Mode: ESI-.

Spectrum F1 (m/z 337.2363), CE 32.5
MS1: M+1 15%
[59.013, 127], [92.099, 57], [255.233, 999] C16H31O2- (C2H3NaO2 lost)
Composition C18H34NaO4-; not identified further. This ion alone may not settle the call. RT = 164 s

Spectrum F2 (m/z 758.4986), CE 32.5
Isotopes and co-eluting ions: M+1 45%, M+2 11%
[61.987, 81], [78.957, 387], [96.968, 83], [152.995, 659] C3H6O5P-, [166.141, 62], [193.183, 62], [253.217, 326] C16H29O2-, [255.233, 245] C16H31O2-, [279.234, 113], [281.248, 999] C18H33O2-, [391.226, 76] C19H36O6P-, [405.033, 65], [417.242, 174] C21H38O6P-, [497.880, 78], [671.463, 82] C37H68O8P- (C3H5NO2 lost)
Level 3: PS 34:2 | C40H74NO10P | [M-H]-. Sum composition; the individual chains are not resolved. RT = 175 s

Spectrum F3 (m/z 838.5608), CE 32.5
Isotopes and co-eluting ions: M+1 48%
[59.012, 73], [61.987, 49], [78.958, 306], [92.097, 105], [92.103, 104], [152.995, 576] C3H6O5P-, [160.154, 52], [227.201, 59] C14H27O2-, [250.196, 47], [253.217, 171] C16H29O2-, [255.233, 100] C16H31O2-, [283.265, 999] C18H35O2-, [303.232, 233] C20H31O2-, [331.266, 222], [419.256, 224] C21H40O6P-, [437.267, 99] C21H42O7P-, [467.252, 82], [751.534, 80]
Ion C46H81NO10P-, likely [M-H]- of C46H82NO10P; structure open. Class: Glycerophospholipids. RT = 190 s

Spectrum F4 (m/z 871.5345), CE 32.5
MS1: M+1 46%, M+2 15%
[67.038, 115], [78.958, 489], [92.100, 136], [93.960, 117], [152.995, 153] C3H6O5P-, [213.017, 148] C5H10O7P-, [223.002, 265] C6H8O7P-, [241.012, 546] C6H10O8P-, [269.249, 999] C17H33O2-, [303.234, 582], [405.237, 158], [426.232, 145] C26H35O3P-•, [490.522, 156], [577.217, 149], [728.082, 145], [871.540, 540] C46H80O13P- precursor
PI 17:0_20:4, C46H81O13P, [M-H]-; phosphatidylinositol by its class-specific fragments. RT = 177 s

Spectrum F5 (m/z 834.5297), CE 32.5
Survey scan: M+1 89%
[78.958, 344], [92.103, 51], [96.968, 47], [152.995, 461] C3H6O5P-, [281.248, 51] C18H33O2-, [283.265, 999] C18H35O2-, [327.234, 96], [419.257, 246] C21H40O6P-, [437.267, 121] C21H42O7P-
Ion C46H77NO10P-, likely [M-H]- of C46H78NO10P; structure open. Class: Glycerophospholipids. RT = 182 s

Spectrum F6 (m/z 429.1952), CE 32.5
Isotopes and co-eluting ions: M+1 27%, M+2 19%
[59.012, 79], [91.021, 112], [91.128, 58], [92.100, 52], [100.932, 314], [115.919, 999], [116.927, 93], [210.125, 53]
Unknown. RT = 160 s

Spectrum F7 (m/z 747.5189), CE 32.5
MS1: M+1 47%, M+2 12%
[78.958, 151], [152.995, 141] C3H6O5P-, [168.043, 67], [171.006, 40] C3H8O6P-, [255.233, 999] C16H31O2-, [281.249, 621] C18H33O2-, [673.531, 66], [747.517, 91] C40H76O10P- precursor
Lipid: PG 16:0_18:1 (C40H77O10P, [M-H]-). Chain lengths come from the fragments; sn-positions and double-bond positions are open. RT = 184 s

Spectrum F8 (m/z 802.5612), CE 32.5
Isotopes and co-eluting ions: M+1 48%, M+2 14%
[59.012, 156], [78.958, 83], [152.996, 75] C3H6O5P-, [241.217, 199] C15H29O2-, [249.128, 81] C18H17O-, [253.218, 999] C16H29O2-, [264.716, 79], [267.233, 872] C17H31O2-, [279.233, 261] C18H31O2-, [281.247, 135], [283.264, 141] C18H35O2-, [284.255, 77], [318.352, 77], [527.201, 79], [536.015, 76], [689.706, 86], [728.527, 121], [729.147, 82]
Lipid: PC 16:1_17:1 (C41H78NO8P, [M+CH3COO]-). RT = 187 s

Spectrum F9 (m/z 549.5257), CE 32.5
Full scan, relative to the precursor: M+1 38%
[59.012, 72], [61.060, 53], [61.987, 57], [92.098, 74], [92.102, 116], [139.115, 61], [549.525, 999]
No confident match or formula. RT = 190 s

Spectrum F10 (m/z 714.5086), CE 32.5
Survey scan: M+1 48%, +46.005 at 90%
[92.098, 62], [92.104, 46], [140.011, 47] C2H7NO4P-, [253.217, 999] C16H29O2-, [255.233, 78] C16H31O2-, [279.233, 68] C18H31O2-, [281.249, 530] C18H33O2-
phosphatidylethanolamine; PE 16:1_18:1; C39H74NO8P; [M-H]-. Chain lengths come from the fragments; sn-positions and double-bond positions are open. RT = 191 s

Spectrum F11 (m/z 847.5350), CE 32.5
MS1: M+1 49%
[66.061, 152], [71.951, 166], [78.958, 435], [92.098, 553], [92.104, 391], [94.131, 174], [123.892, 176], [140.885, 188], [152.995, 285] C3H6O5P-, [241.012, 772] C6H10O8P-, [252.733, 223], [267.233, 766] C17H31O2-, [281.249, 999] C18H33O2-, [288.912, 227], [320.999, 214], [847.531, 575] C44H80O13P- precursor
[M-H]- of PI 17:1_18:1, C44H81O13P (rule-based lipid annotation). RT = 177 s

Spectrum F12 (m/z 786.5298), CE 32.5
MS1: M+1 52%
[78.958, 490], [79.968, 50], [96.968, 91], [118.936, 44], [152.995, 730] C3H6O5P-, [244.076, 51] C17H10NO-, [279.232, 359] C18H31O2-, [281.249, 786] C18H33O2-, [283.265, 999] C18H35O2-, [302.048, 57], [417.242, 213] C28H33O3-, [419.255, 124] C21H40O6P-, [437.265, 78], [451.343, 55] C27H47O5-, [699.495, 154] C39H72O8P- (C3H5NO2 lost)
phosphatidylserine; PS 36:2; C42H78NO10P; [M-H]-. RT = 185 s

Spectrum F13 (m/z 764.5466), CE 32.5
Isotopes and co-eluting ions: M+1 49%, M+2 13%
[59.012, 167], [61.987, 102], [78.958, 106], [92.101, 48], [140.011, 46] C2H7NO4P-, [168.042, 66] C4H11NO4P-, [227.201, 609] C14H27O2-, [253.217, 42] C16H29O2-, [255.233, 999] C16H31O2-, [281.249, 228] C18H33O2-, [303.233, 320] C20H31O2-, [329.250, 113], [690.510, 43]
Lipid: PC 14:0_16:0 (C38H76NO8P, [M+CH3COO]-). RT = 192 s

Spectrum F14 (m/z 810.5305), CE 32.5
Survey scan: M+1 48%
[76.957, 108], [78.958, 454], [87.938, 87], [92.097, 220], [92.103, 171], [113.115, 84], [125.851, 87], [152.995, 471] C3H6O5P-, [283.264, 999] C18H35O2-, [303.234, 248], [419.257, 318] C21H40O6P-, [437.265, 111] C21H42O7P-
Ion C44H77NO10P-, likely [M-H]- of C44H78NO10P; structure open. Class: Glycerophospholipids. RT = 188 s

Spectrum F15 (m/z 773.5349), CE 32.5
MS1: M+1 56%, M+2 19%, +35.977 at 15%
[92.100, 41], [152.995, 84] C3H6O5P-, [281.249, 999] C18H33O2-, [773.534, 45] C42H78O10P- precursor
Lipid: PG 18:1_18:1 (C42H79O10P, [M-H]-). RT = 181 s

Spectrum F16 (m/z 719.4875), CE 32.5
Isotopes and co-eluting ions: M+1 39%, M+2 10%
[78.958, 70], [92.100, 97], [152.995, 117] C3H6O5P-, [227.201, 999] C14H27O2-, [247.312, 48], [253.218, 126], [255.010, 46], [255.232, 285] C16H31O2-, [281.249, 406] C18H33O2-, [306.989, 45], [431.734, 41], [474.874, 46], [719.482, 135] C38H72O10P- precursor
phosphatidylglycerol (or its isomer BMP); PG 14:0_18:1; C38H73O10P; [M-H]-. RT = 175 s

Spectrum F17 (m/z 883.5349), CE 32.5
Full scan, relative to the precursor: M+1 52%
[78.958, 297], [92.101, 253], [96.941, 68], [152.995, 304] C3H6O5P-, [162.866, 59], [223.001, 114] C6H8O7P-, [241.012, 623] C6H10O8P-, [262.215, 71], [262.851, 81], [281.248, 999] C18H33O2-, [303.159, 77], [303.233, 502] C20H31O2-, [417.242, 190] C21H38O6P-, [579.295, 131] C27H48O11P-, [622.414, 74], [856.797, 77], [883.535, 447] C47H80O13P- precursor
phosphatidylinositol; PI 18:1_20:4; C47H81O13P; [M-H]-. RT = 181 s

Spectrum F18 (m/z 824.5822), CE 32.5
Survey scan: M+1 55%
[59.012, 155], [83.921, 58], [92.101, 85], [259.243, 98] C19H31-, [303.233, 999] C20H31O2-, [427.937, 80], [464.313, 106] C23H47NO6P-, [590.826, 70], [619.934, 66], [651.919, 72], [757.562, 79]
Ion C46H83NO9P-, likely [M+CH3COO]- of C44H80NO7P; structure open. Class: Glycerophospholipids. RT = 193 s

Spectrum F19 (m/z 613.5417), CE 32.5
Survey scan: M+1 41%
[255.233, 999] C16H31O2-, [283.264, 56] C18H35O2-
Composition C37H73O6-; not identified further. Class: Glycerolipids. RT = 167 s

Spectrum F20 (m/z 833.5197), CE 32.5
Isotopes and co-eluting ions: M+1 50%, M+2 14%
[78.958, 460], [92.102, 124], [152.995, 318] C3H6O5P-, [223.001, 142] C6H8O7P-, [241.012, 999] C6H10O8P-, [253.218, 884] C16H29O2-, [259.022, 129] C6H12O9P-, [279.233, 267] C18H31O2-, [281.249, 984], [297.040, 119] C16H9O6-, [377.731, 101], [389.216, 111], [412.798, 107], [417.242, 151] C28H33O3-, [461.372, 115], [657.241, 119], [764.701, 112], [833.519, 738] C43H78O13P- precursor
[M-H]- of PI 16:1_18:1, C43H79O13P (rule-based lipid annotation). RT = 173 s

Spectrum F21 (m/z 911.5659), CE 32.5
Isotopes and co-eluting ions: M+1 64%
[78.958, 297], [92.100, 701], [152.995, 282] C3H6O5P-, [223.001, 305] C6H8O7P-, [241.012, 888] C6H10O8P-, [261.761, 215], [283.264, 999] C18H35O2-, [329.248, 390] C22H33O2-, [471.112, 212], [911.568, 452] C49H84O13P- precursor
[M-H]- of PI 18:0_22:5, C49H85O13P (rule-based lipid annotation). Chain lengths come from the fragments; sn-positions and double-bond positions are open. RT = 185 s

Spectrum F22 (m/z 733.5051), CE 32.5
[78.958, 585], [88.060, 103], [92.101, 482], [145.979, 118], [152.994, 188], [166.967, 102], [168.042, 349] C8H8O4-•, [241.217, 999] C15H29O2-, [255.232, 568] C16H31O2-, [267.231, 196], [281.249, 433] C18H33O2-, [430.147, 106], [437.738, 126], [475.093, 125], [490.753, 117], [580.947, 120], [659.519, 188], [682.173, 124]
phosphatidylglycerol (or its isomer BMP); PG 15:0_18:1; C39H75O10P; [M-H]-. Chain lengths come from the fragments; sn-positions and double-bond positions are open. RT = 178 s

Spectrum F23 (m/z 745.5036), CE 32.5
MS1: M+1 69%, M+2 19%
[92.099, 153], [102.003, 76], [152.995, 161] C3H6O5P-, [168.063, 92], [201.079, 78], [253.217, 999] C16H29O2-, [255.233, 350] C16H31O2-, [279.232, 176] C18H31O2-, [281.248, 891] C18H33O2-, [351.423, 102], [440.940, 87], [550.729, 83], [646.163, 87]
PG 16:1_18:1, C40H75O10P, [M-H]-; phosphatidylglycerol (or its isomer BMP) by its class-specific fragments. Double-bond positions are not determined. RT = 175 s

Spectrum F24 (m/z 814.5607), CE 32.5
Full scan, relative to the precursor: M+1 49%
[59.012, 185], [75.888, 50], [78.958, 121], [90.012, 42], [92.102, 74], [106.120, 43], [152.995, 80] C3H6O5P-, [168.042, 44] C4H11NO4P-, [212.875, 41], [253.217, 999] C16H29O2-, [279.233, 970] C18H31O2-, [309.283, 81], [376.466, 44], [432.747, 42], [491.584, 46], [701.010, 50], [740.526, 57]
PC 16:1_18:2, C42H78NO8P, [M+CH3COO]-; phosphatidylcholine by its class-specific fragments. RT = 185 s

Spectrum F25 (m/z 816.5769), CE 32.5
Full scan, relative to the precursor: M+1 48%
[59.012, 276], [78.958, 84], [92.100, 83], [152.995, 85] C3H6O5P-, [168.042, 87] C4H11NO4P-, [224.069, 51] C7H15NO5P-, [253.217, 999] C16H29O2-, [255.233, 679] C16H31O2-, [267.232, 48] C17H31O2-, [279.233, 716] C18H31O2-, [281.249, 975] C18H33O2-, [311.297, 54], [742.537, 119] C41H77NO8P- (C3H6O2 lost)
Lipid: PC 34:2 (C42H80NO8P, [M+CH3COO]-). RT = 194 s

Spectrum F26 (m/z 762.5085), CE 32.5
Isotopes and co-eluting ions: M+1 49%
[59.013, 270], [61.987, 985], [78.958, 999], [92.102, 141], [140.011, 160] C2H7NO4P-, [152.995, 138] C3H6O5P-, [168.042, 684] C4H11NO4P-, [196.037, 105] C5H11NO5P-, [227.201, 128] C14H27O2-, [253.217, 209] C16H29O2-, [255.233, 980] C16H31O2-, [279.233, 102] C18H31O2-, [281.248, 138] C18H33O2-, [283.242, 207], [283.270, 222], [303.232, 126] C20H31O2-, [327.233, 453] C22H31O2-, [688.548, 551]
Level 3: PE 16:0_22:6 | C43H74NO8P | [M-H]-. RT = 191 s

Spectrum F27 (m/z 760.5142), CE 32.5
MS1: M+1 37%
[78.958, 675], [92.099, 148], [96.968, 97], [152.995, 759] C3H6O5P-, [168.042, 102] C4H11NO4P-, [253.218, 403] C16H29O2-, [255.233, 635] C16H31O2-, [281.248, 575] C18H33O2-, [283.265, 999] C18H35O2-, [389.210, 81] C19H34O6P-, [391.225, 100] C19H36O6P-, [409.242, 67], [417.241, 121] C21H38O6P-, [419.258, 183] C21H40O6P-, [435.254, 81], [437.272, 60], [673.481, 139] C37H70O8P- (C3H5NO2 lost), [686.531, 126]
PS 34:1, C40H76NO10P, [M-H]-; phosphatidylserine by its class-specific fragments. RT = 184 s

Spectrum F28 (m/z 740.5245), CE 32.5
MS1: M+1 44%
[140.011, 65] C2H7NO4P-, [279.233, 999] C18H31O2-, [281.249, 613] C18H33O2-
Level 3: PE 18:1_18:2 | C41H76NO8P | [M-H]-. Double-bond positions are not determined. RT = 194 s

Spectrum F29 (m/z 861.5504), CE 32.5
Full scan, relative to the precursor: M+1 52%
[78.958, 223], [92.101, 104], [96.968, 51], [152.995, 225] C3H6O5P-, [223.002, 105] C6H8O7P-, [241.012, 406] C6H10O8P-, [259.023, 49] C6H12O9P-, [279.233, 67] C18H31O2-, [281.249, 999] C18H33O2-, [283.264, 68] C18H35O2-, [417.242, 96] C28H33O3-, [579.294, 69] C27H48O11P-, [861.554, 354] C45H82O13P- precursor
Head-group and chain ions give phosphatidylinositol: PI 18:1_18:1, C45H83O13P, [M-H]-. RT = 179 s

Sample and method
Source: Homo sapiens
Instrument: Thermo Q Exactive Orbitrap
Strain: A375
Method: negative ion mode, C18 reversed phase
Material: melanoma cells
Extract: methanol
Sample metadata: chromatography: Reversed phase; Phenomenex Kinetex C18 (30 x 2.1mm,1.7 um)
Data set: Ranolazine induced metabolic rewiring improves melanoma responses to targeted therapy and immunotherapy - lipidomics
Repository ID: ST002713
